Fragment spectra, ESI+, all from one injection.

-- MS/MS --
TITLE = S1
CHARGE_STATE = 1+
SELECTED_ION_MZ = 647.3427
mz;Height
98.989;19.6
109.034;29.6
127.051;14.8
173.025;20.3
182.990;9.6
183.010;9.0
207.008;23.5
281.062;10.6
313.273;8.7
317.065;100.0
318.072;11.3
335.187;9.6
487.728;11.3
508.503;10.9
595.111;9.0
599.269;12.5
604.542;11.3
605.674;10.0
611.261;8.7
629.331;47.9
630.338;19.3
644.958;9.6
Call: Level 4: C37H44F2N4O4 | [M+H]+. It comes off at 6.1 min.
Fragment ions: 629.331 C37H43F2N4O3+ (H2O lost) | 313.273 C19H37O3+ | 98.989 CHF2O3+

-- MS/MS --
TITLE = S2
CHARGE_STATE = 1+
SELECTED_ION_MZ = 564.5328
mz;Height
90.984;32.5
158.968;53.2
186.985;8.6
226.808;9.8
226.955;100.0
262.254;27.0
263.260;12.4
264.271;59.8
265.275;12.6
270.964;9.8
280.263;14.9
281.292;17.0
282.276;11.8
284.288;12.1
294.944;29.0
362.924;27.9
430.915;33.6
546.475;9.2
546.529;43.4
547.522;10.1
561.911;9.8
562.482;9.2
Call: Fragments are those of a ceramide. Mass fits Cer 36:2;O2, C36H69NO3, as [M+H]+. It comes off at 9.8 min.
Fragment ions: 546.529 C36H68NO2+ (H2O lost) | 280.263 C18H34NO+ | 264.271 C18H34N+ | 262.254 C18H32N+

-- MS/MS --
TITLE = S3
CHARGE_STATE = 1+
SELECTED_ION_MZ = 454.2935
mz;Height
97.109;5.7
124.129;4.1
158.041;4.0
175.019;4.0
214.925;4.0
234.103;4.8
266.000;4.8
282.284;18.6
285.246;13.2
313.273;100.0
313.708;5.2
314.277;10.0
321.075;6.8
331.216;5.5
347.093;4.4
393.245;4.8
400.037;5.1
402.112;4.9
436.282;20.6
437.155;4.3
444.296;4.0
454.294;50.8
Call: [M+H]+ of LPE 16:0, C21H44NO7P (rule-based lipid annotation). It comes off at 5.9 min.
Fragment ions: 454.294 C21H45NO7P+ (precursor) | 436.282 C21H43NO6P+ (H2O lost) | 313.273 C19H37O3+

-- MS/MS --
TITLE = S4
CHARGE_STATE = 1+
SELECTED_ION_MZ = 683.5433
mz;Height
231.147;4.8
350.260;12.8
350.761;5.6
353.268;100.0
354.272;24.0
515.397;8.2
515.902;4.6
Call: Composition C38H76NaO8+; not identified further. Estimated probability 0.99. It comes off at 6.9 min.
Fragment ions: 515.397 C29H55O7+

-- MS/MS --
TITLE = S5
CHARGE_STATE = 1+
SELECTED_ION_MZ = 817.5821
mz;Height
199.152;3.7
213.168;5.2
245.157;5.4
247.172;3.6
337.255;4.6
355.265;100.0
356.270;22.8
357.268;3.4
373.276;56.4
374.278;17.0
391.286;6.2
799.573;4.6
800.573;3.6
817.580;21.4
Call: Composition C48H81O10+; not identified further. Class: Steroids and steroid derivatives. Estimated probability 1.00. It comes off at 4.5 min.
Structure candidates for C24H40O5 [2M+H]+, most likely first: 30% cholic acid, CC(CCC(=O)O)C1CCC2C3C(O)CC4CC(O)CCC4(C)C3CC(O)C12C | 70% other
Fragment ions: 817.580 C48H81O10+ (precursor) | 799.573 C48H79O9+ (H2O lost) | 391.286 C24H39O4+ | 373.276 C24H37O3+ | 355.265 C24H35O2+ | 337.255 C24H33O+

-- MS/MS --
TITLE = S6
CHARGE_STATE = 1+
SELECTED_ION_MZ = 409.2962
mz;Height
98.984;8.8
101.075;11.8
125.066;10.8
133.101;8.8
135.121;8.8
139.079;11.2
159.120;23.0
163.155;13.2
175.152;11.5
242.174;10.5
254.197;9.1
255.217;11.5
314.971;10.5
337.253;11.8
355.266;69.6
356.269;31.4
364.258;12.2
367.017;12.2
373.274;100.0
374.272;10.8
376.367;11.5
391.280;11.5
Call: Composition C24H41O5+; not identified further. Class: Steroids and steroid derivatives. Estimated probability 1.00. It comes off at 4.4 min.
Fragment ions: 373.274 C24H37O3+ (2 H2O lost) | 355.266 C24H35O2+ (3 H2O lost) | 337.253 C24H33O+ (H8O4 lost) | 133.101 C10H13+

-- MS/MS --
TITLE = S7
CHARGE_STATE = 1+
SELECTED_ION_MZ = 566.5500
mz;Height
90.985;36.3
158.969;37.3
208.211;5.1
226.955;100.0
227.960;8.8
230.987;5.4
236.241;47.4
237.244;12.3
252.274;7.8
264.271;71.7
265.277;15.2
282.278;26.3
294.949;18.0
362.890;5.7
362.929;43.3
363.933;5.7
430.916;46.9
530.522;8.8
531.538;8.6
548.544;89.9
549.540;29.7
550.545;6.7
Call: Head-group and chain ions give ceramide: Cer 18:1;O2/18:0, C36H71NO3, [M+H]+. It comes off at 10.4 min.
Fragment ions: 548.544 C36H70NO2+ (H2O lost) | 282.278 C18H36NO+

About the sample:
Sample origin: Homo sapiens
MS platform: impact
Preparation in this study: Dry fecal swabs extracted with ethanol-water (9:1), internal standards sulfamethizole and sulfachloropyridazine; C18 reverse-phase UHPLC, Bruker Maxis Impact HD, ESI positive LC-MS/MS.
Clinical group: healthy
Extract: ethanol-water (9:1)
Time: day 18
Material: feces
Method: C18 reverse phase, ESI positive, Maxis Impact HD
Data set: Malawi Legume Study
